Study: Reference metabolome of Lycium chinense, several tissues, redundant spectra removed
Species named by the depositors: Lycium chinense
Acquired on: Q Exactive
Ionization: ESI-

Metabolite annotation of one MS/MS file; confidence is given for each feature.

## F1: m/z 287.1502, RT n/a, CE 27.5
{"peaks": [[59.0138, 45, "C2H3O2-"], [69.0346, 22, "C4H5O-"], [71.0138, 12, "C3H3O2-"], [95.0503, 11, "C6H7O-"], [115.0401, 100, "C5H7O3-"], [125.0245, 19, "C6H5O3-"], [137.0243, 12, "C7H5O3-"], [145.0506, 33, "C6H9O4-"], [259.0611, 16], [287.1505, 46, "precursor"]]}
Best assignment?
Likely formula C14H24O6 ([M-H]-, ion C14H23O6-).

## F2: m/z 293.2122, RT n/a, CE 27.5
{"peaks": [[57.0345, 5, "C3H5O-"], [59.0137, 3, "C2H3O2-"], [113.0973, 20, "C7H13O-"], [121.1024, 4, "C9H13-"], [167.1081, 2, "C10H15O2-"], [171.1027, 10, "C9H15O3-"], [185.1190, 2, "C10H17O3-"], [195.1391, 4, "C12H19O2- (loss of C6H10O)"], [275.2013, 10], [293.2121, 100, "precursor"]]}
What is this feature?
Ion formula C18H29O3-; adduct and structure open. Likely class: Fatty Acyls.

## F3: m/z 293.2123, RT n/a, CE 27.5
{"peaks": [[151.1133, 1, "C10H15O-"], [177.1286, 4, "C12H17O-"], [178.1346, 1], [193.1596, 1, "C13H21O-"], [221.1553, 1, "C14H21O2- (loss of C4H8O)"], [223.1348, 1, "C13H19O3- (loss of C5H10)"], [236.1044, 1], [249.2221, 3], [275.2017, 1, "C18H27O2- (loss of H2O)"], [293.2122, 100, "precursor"]]}
What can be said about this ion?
Ion formula C18H29O3-; adduct and structure open.

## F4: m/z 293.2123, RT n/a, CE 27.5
{"peaks": [[96.9601, 2], [139.1128, 3, "C9H15O-"], [191.1800, 2], [193.1597, 3, "C13H21O-"], [220.1467, 4, "C14H20O2-•"], [221.1545, 9, "C14H21O2- (loss of C4H8O)"], [236.1055, 6], [247.2060, 2], [275.2008, 3], [293.2121, 100, "precursor"]]}
Best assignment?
Ion formula C18H29O3-; adduct and structure open.

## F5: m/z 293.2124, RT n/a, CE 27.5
{"peaks": [[59.0138, 3, "C2H3O2-"], [193.1592, 7], [197.1183, 25, "C11H17O3- (loss of C7H12)"], [220.1470, 6, "C14H20O2-•"], [221.1543, 12], [222.1867, 7], [236.1051, 9], [250.2173, 7], [275.2017, 17, "C18H27O2- (loss of H2O)"], [293.2121, 100, "precursor"]]}
What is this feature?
Ion formula C18H29O3-; adduct and structure open. Likely class: Fatty Acyls.

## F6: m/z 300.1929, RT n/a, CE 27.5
{"peaks": [[87.0564, 16, "C3H7N2O-"], [116.0718, 12, "C5H10NO2-"], [130.0874, 100, "C6H12NO2-"], [139.0877, 6, "C7H11N2O-"], [141.1035, 5, "C7H13N2O-"], [143.1189, 4], [169.0982, 12, "C8H13N2O2-"], [185.1659, 18, "C10H21N2O-"], [256.2029, 17, "C13H26N3O2- (loss of CO2)"], [300.1927, 88, "precursor"]]}
Annotation?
Likely formula C14H27N3O4 ([M-H]-, ion C14H26N3O4-).
Ranked candidates for C14H27N3O4 [M-H]-: Ala-Val-Leu, CC(C)CC(NC(=O)C(NC(=O)C(C)N)C(C)C)C(=O)O, p=0.23 | Ala-Val-Ile, CCC(C)C(NC(=O)C(NC(=O)C(C)N)C(C)C)C(=O)O, p=0.17 | none of these, p=0.60

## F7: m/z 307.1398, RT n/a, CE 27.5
{"peaks": [[59.0138, 47, "C2H3O2-"], [71.0138, 21, "C3H3O2-"], [85.0295, 6, "C4H5O2-"], [89.0244, 23, "C3H5O3-"], [99.0816, 23, "C6H11O-"], [101.0245, 15, "C4H5O3-"], [113.0244, 8, "C5H5O3-"], [119.0351, 9, "C4H7O4-"], [145.0870, 68, "C7H13O3-"], [307.1397, 100, "precursor"]]}
Best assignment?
Likely formula C13H24O8 ([M-H]-, ion C13H23O8-). Likely class: Fatty Acyls.

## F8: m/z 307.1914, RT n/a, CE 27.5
{"peaks": [[125.0973, 19, "C8H13O-"], [137.0971, 14, "C9H13O-"], [163.1127, 16, "C11H15O-"], [185.1181, 22, "C10H17O3-"], [191.1443, 22, "C13H19O-"], [209.1181, 32, "C12H17O3- (loss of C6H10O)"], [225.1131, 12, "C12H17O4- (loss of C6H10)"], [245.1909, 46, "C17H25O- (loss of CH2O3)"], [289.1810, 100, "C18H25O3- (loss of H2O)"], [307.1912, 55, "precursor"]]}
What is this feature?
Ion formula C18H27O4-; adduct and structure open.
